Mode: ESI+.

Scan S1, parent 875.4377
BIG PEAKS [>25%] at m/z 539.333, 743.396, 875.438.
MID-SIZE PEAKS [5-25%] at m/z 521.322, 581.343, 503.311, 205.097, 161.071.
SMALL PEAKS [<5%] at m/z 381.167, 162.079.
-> Unknown. Observed at 6.6 min.

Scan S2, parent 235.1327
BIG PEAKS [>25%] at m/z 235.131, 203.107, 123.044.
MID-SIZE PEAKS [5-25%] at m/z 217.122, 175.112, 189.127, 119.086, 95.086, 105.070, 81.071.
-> No annotation. Observed at 6.8 min.

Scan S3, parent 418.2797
BIG PEAKS [>25%] at m/z 347.221 [C21H31O4+ loss of H9NO3], 400.212, 365.232 [C21H33O5+ loss of 2 H2O + NH3], 324.196, 329.211 [C21H29O3+ loss of H11NO4], 91.055 [C7H7+], 131.086, 151.112 [C10H15O+], 179.107 [C11H15O2+], 206.117 [C12H16NO2+].
-> Composition C21H40NO7+; not identified further. Another ion of the same compound would help confirm this. (p = 0.95). Observed at 6.7 min.

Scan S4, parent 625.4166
BIG PEAKS [>25%] at m/z 210.112 [C11H16NO3+].
MID-SIZE PEAKS [5-25%] at m/z 86.097 [C5H12N+], 625.419 [C32H57N4O8+ precursor], 607.407 [C32H55N4O7+ loss of H2O], 267.170 [C14H23N2O3+], 100.112 [C6H14N+], 249.160 [C14H21N2O2+], 170.117 [C9H16NO2+], 285.181 [C14H25N2O4+], 88.076 [C4H10NO+].
-> C32H57N4O8+; most likely C32H56N4O8 as [M+H]+. No structure assigned. (p = 0.81). Observed at 6.7 min.

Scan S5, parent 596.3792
BIG PEAKS [>25%] at m/z 236.149 [C10H22NO5+], 596.380 [C32H54NO9+ precursor].
MID-SIZE PEAKS [5-25%] at m/z 578.369 [C32H52NO8+ loss of H2O], 144.102 [C7H14NO2+], 100.113 [C6H14N+], 234.134 [C10H20NO5+], 480.296 [C26H42NO7+ loss of C6H12O2].
SMALL PEAKS [<5%] at m/z 104.107 [C5H14NO+].
-> The ion is best explained as C32H54NO9+. Observed at 7.3 min.

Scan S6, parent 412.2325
BIG PEAKS [>25%] at m/z 345.169 [C20H25O5+ loss of CH9NO2], 303.159 [C18H23O4+ loss of C3H11NO3], 363.180 [C20H27O6+ loss of CH7NO], 377.196 [C21H29O6+ loss of H2O + NH3].
MID-SIZE PEAKS [5-25%] at m/z 287.128, 191.070 [C11H11O3+], 261.149 [C16H21O3+ loss of C5H13NO4], 285.148 [C18H21O3+ loss of C3H13NO4], 109.065 [C7H9O+], 259.133.
-> C21H34NO7+; most likely C21H30O7 as [M+NH4]+. No structure assigned. (p = 0.90). Observed at 7.0 min.

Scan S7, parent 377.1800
BIG PEAKS [>25%] at m/z 83.050 [C5H7O+], 87.045 [C4H7O2+], 101.060 [C5H9O2+], 155.070 [C8H11O3+].
MID-SIZE PEAKS [5-25%] at m/z 105.055 [C4H9O3+], 169.086 [C9H13O3+], 173.081 [C8H13O4+], 93.070 [C7H9+], 359.185, 359.147.
-> C17H29O9+; most likely C17H28O9 as [M+H]+. No structure assigned. (p = 0.94). Observed at 6.8 min.

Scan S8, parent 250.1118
BIG PEAKS [>25%] at m/z 182.050 [C6H8N5S+ loss of C5H8], 250.112 [C11H16N5S+ precursor].
MID-SIZE PEAKS [5-25%] at m/z 194.049 [C7H8N5S+ loss of C4H8].
SMALL PEAKS [<5%] at m/z 134.046 [C5H4N5+ loss of C6H12S].
-> Composition C11H16N5S+; not identified further. (p = 1.00). Observed at 7.1 min.

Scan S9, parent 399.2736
BIG PEAKS [>25%] at m/z 133.101, 121.101, 97.065 [C6H9O+], 93.070 [C7H9+], 215.179 [C16H23+ loss of C6H16O6], 95.086 [C7H11+], 91.055 [C7H7+], 107.086 [C8H11+], 119.086 [C9H11+], 81.071 [C6H9+].
-> C22H39O6+; most likely C22H38O6 as [M+H]+. No structure assigned. (p = 0.77). Observed at 6.9 min.

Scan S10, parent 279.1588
BIG PEAKS [>25%] at m/z 279.158 [C16H23O4+ precursor], 261.149 [C16H21O3+ loss of H2O], 107.086 [C8H11+ loss of C8H12O4], 219.138 [C14H19O2+ loss of C2H4O2], 233.153 [C15H21O2+ loss of CH2O2], 243.138 [C16H19O2+ loss of 2 H2O], 145.101, 95.086 [C7H11+ loss of C9H12O4], 131.086, 81.071 [C6H9+ loss of C10H14O4].
-> Level 3: related to the [M+H-H2O]+ ion of Dihydroartemisinin, CC1CCC2C(C)C(O)OC3OC4(C)CCC1C32OO4, with +C (+12.0000 Da). Ion formula C16H23O4+. The formula is firmer than the structure. Observed at 7.0 min.

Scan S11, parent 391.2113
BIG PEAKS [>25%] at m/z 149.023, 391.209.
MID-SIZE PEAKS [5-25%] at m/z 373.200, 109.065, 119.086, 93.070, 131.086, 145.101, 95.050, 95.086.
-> Unassigned. Observed at 7.4 min.

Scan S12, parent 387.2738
BIG PEAKS [>25%] at m/z 351.253 [C21H35O4+ loss of 2 H2O], 95.086 [C7H11+], 81.070 [C6H9+], 107.086 [C8H11+], 99.081 [C6H11O+], 109.101 [C8H13+], 147.117 [C11H15+], 121.101, 83.086 [C6H11+], 161.132 [C12H17+].
-> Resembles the [M+H]+ spectrum of 13,14-dihydro Prostaglandin F1-alpha (CCCCCC(O)CCC1C(O)CC(O)C1CCCCCCC(=O)O, m/z 359.2792); the precursor differs by +CO. Ion C21H39O6+, neutral C21H38O6. The scaffold is a hypothesis. Observed at 6.8 min.

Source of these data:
Source given for the study: environmental samples
MS platform: Q Exactive
Run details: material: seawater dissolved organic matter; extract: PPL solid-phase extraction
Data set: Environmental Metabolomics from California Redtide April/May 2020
